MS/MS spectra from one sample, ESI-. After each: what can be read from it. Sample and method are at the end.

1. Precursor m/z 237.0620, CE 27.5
237.0617,35 (C8H13O8- precursor); 221.0304,4 (C7H9O8- loss of CH4); 220.0523,5; 219.0512,100 (C8H11O7- loss of H2O); 152.9681,7 (C2HO8- loss of C6H12); 136.9733,5 (C2HO7- loss of C6H12O).
-> Ion C8H13O8-; neutral C8H14O8, RDBE 2; structure open.

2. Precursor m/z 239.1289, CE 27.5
239.1288,11 (C13H19O4- precursor); 196.1426,5; 195.1390,100 (C12H19O2- loss of CO2); 179.0562,19; 137.0971,5 (C9H13O- loss of C4H6O3); 87.0089,4 (C3H3O3- loss of C10H16O); 61.9883,8; 59.0138,24 (C2H3O2- loss of C11H16O2).
-> The ion is C13H19O4-. (p = 1.00).

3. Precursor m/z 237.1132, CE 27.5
237.1131,68 (C13H17O4- precursor); 219.1021,10; 209.1184,4 (C12H17O3- loss of CO); 193.1232,15 (C12H17O2- loss of CO2); 192.0788,6; 178.1000,10; 177.0918,9 (C11H13O2- loss of C2H4O2); 175.1127,6 (C12H15O- loss of CH2O3); 167.0715,6 (C9H11O3- loss of C4H6O); 150.1002,5; 149.0971,96 (C10H13O- loss of C3H4O3); 133.0658,4 (C9H9O- loss of C4H8O3); 123.0816,100 (C8H11O- loss of C5H6O3); 121.0296,23 (C7H5O2- loss of C6H12O2); 108.0216,7; 107.0502,9 (C7H7O- loss of C6H10O3); 89.0606,11 (C4H9O2- loss of C9H8O2); 61.9883,5; 59.0138,13 (C2H3O2- loss of C11H14O2); 57.0344,10 (C3H5O- loss of C10H12O3).
-> Likely formula C13H18O4 ([M-H]-, ion C13H17O4-). (p = 0.93).

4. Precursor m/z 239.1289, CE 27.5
239.1288,11 (C13H19O4- precursor); 196.1426,5; 195.1390,100 (C12H19O2- loss of CO2); 179.0562,19; 137.0971,5 (C9H13O- loss of C4H6O3); 87.0089,4 (C3H3O3- loss of C10H16O); 61.9883,8; 59.0138,24 (C2H3O2- loss of C11H16O2).
-> The ion is C13H19O4-. (p = 1.00).

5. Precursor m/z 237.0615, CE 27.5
205.0354,15 (C7H9O7- loss of CH4O); 143.0352,7 (C6H7O4- loss of C2H6O4); 129.0193,6 (C5H5O4- loss of C3H8O4); 120.9964,9; 115.0039,6 (C4H3O4- loss of C4H10O4); 111.0088,19 (C5H3O3- loss of C3H10O5); 101.0244,4 (C4H5O3- loss of C4H8O5); 85.0295,100 (C4H5O2- loss of C4H8O6); 83.0139,24 (C4H3O2- loss of C4H10O6); 75.0088,7 (C2H3O3- loss of C6H10O5); 72.9932,5 (C2HO3- loss of C6H12O5); 71.0138,11 (C3H3O2- loss of C5H10O6); 59.0137,6 (C2H3O2- loss of C6H10O6); 57.0345,11 (C3H5O- loss of C5H8O7); 55.0188,8 (C3H3O- loss of C5H10O7).
-> Likely formula C8H14O8 ([M-H]-, ion C8H13O8-). (p = 0.98).

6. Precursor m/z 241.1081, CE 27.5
241.1081,88 (C12H17O5- precursor); 198.1216,4; 197.1182,100 (C11H17O3- loss of CO2); 179.1077,8 (C11H15O2- loss of CH2O3); 61.9883,5.
-> Likely formula C12H18O5 ([M-H]-, ion C12H17O5-). (p = 0.99).

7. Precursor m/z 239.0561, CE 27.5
239.0562,85 (C11H11O6- precursor); 179.0558,11; 179.0348,15 (C9H7O4- loss of C2H4O2); 177.0555,33 (C10H9O3- loss of CH2O3); 163.0400,23 (C9H7O3- loss of C2H4O3); 149.0608,100 (C9H9O2- loss of C2H2O4); 133.0658,11 (C9H9O- loss of C2H2O5); 131.0503,10 (C9H7O- loss of C2H4O5); 117.0348,12 (C8H5O- loss of C3H6O5); 115.0555,6 (C9H7- loss of C2H4O6); 107.0505,6 (C7H7O- loss of C4H4O5); 91.0554,26 (C7H7- loss of C4H4O6); 72.9931,46 (C2HO3- loss of C9H10O3); 59.0138,13 (C2H3O2- loss of C9H8O4).
-> The ion is C11H11O6-. (p = 1.00).

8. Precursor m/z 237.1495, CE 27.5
237.1494,100 (C14H21O3- precursor); 219.1384,4; 199.8511,4; 179.1075,11 (C11H15O2- loss of C3H6O); 175.1490,8 (C13H19- loss of CH2O3); 167.0714,6 (C9H11O3- loss of C5H10); 147.1179,9 (C11H15- loss of C3H6O3); 139.0766,6 (C8H11O2- loss of C6H10O); 136.8916,6; 123.0817,44 (C8H11O- loss of C6H10O2); 121.1021,5 (C9H13- loss of C5H8O3); 116.9284,3; 97.0659,39 (C6H9O- loss of C8H12O2); 85.0296,3 (C4H5O2- loss of C10H16O); 75.0088,4 (C2H3O3- loss of C12H18); 71.0137,4 (C3H3O2- loss of C11H18O); 69.0346,14 (C4H5O- loss of C10H16O2); 61.9883,58; 59.0138,71 (C2H3O2- loss of C12H18O).
-> The ion is C14H21O3-. Class: Fatty Acyls. (p = 1.00).

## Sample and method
Organism listed for the study: Begonia cucullata
MS platform: Q Exactive
Dataset: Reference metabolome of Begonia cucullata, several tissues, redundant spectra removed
